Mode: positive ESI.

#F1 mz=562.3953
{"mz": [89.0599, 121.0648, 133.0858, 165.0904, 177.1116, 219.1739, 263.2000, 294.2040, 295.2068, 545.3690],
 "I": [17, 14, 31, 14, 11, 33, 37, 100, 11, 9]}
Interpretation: Composition C29H56NO9+; not identified further. Likely class: Benzene and substituted derivatives. Confidence 0.99. tR 6.4 min.
Assigned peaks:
- 89.0599 = C4H9O2+
- 121.0648 = C8H9O+
- 165.0904 = C10H13O2+
- 177.1116 = C8H17O4+
- 219.1739 = C15H23O+
- 263.2000 = C17H27O2+
- 294.2040 = C17H28NO3+
- 545.3690 = C29H53O9+ (NH3 lost)

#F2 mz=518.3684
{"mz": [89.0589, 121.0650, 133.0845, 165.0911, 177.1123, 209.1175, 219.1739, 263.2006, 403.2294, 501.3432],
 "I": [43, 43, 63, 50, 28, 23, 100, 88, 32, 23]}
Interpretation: Ion C27H52NO8+, likely [M+NH4]+ of C27H48O8; structure open. Likely class: Benzene and substituted derivatives. Confidence 0.98. tR 6.5 min.
Assigned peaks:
- 121.0650 = C8H9O+
- 165.0911 = C10H13O2+
- 209.1175 = C12H17O3+
- 219.1739 = C15H23O+
- 263.2006 = C17H27O2+
- 403.2294 = C20H35O8+
- 501.3432 = C27H49O8+ (NH3 lost)

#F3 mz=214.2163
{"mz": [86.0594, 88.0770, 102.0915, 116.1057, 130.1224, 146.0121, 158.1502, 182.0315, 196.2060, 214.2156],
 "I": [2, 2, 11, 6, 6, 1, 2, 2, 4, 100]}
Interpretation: Ion C13H28NO+, likely [M+H]+ of C13H27NO; structure open. Likely class: Fatty Acyls. Confidence 0.97. tR 6.4 min.
Assigned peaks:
- 86.0594 = C4H8NO+
- 102.0915 = C5H12NO+
- 116.1057 = C6H14NO+ (C7H14 lost)
- 130.1224 = C7H16NO+ (C6H12 lost)
- 196.2060 = C13H26N+ (H2O lost)
- 214.2156 = precursor
Possible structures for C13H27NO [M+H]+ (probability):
- N-methyldodecanamide, CCCCCCCCCCCC(=O)NC 12%
- Tridecanamide, CCCCCCCCCCCCC(N)=O 6%
- something else 82%

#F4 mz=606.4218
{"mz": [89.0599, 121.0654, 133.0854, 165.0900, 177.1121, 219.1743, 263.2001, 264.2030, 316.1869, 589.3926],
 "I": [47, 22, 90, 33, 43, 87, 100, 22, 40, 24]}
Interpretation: Ion C31H60NO10+, likely [M+NH4]+ of C31H56O10; structure open. Confidence 0.97. tR 6.4 min.
Assigned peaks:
- 89.0599 = C4H9O2+
- 121.0654 = C8H9O+
- 165.0900 = C10H13O2+
- 177.1121 = C8H17O4+
- 219.1743 = C15H23O+
- 263.2001 = C17H27O2+
- 589.3926 = C31H57O10+ (NH3 lost)
Possible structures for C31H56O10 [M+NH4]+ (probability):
- CCCCCCCc1ccc(OCCOCCOCCOCCOCCOCCOCCOCCOCCO)cc1 (in silico) 11%
- CC(C)CC(C)(C)c1ccc(OCCOCCOCCOCCOCCOCCOCCOCCOCCO)cc1 (in silico) 6%
- something else 83%

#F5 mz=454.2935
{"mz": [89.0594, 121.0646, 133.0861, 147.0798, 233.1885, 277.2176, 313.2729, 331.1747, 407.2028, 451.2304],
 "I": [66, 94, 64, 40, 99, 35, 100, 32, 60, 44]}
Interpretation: Lipid: LPE 16:0 (C21H44NO7P, [M+H]+). tR 6.5 min.
Assigned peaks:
- 89.0594 = C4H9O2+
- 121.0646 = C8H9O+
- 147.0798 = C10H11O+
- 233.1885 = C16H25O+
- 313.2729 = C19H37O3+

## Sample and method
Sample origin: Homo sapiens
Acquired on: maXis
Preparation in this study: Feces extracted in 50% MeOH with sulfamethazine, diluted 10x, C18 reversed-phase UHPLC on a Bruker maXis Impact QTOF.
Sample metadata: clinical group: HIV infection with opioid and methamphetamine addiction; method: C18 RP-UHPLC, Bruker maXis Impact; extract: 50% methanol; treatment: with buffer; material: feces
Data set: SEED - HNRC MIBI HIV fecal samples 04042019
Tags: CMI, SEED, HIV, fecal, Human
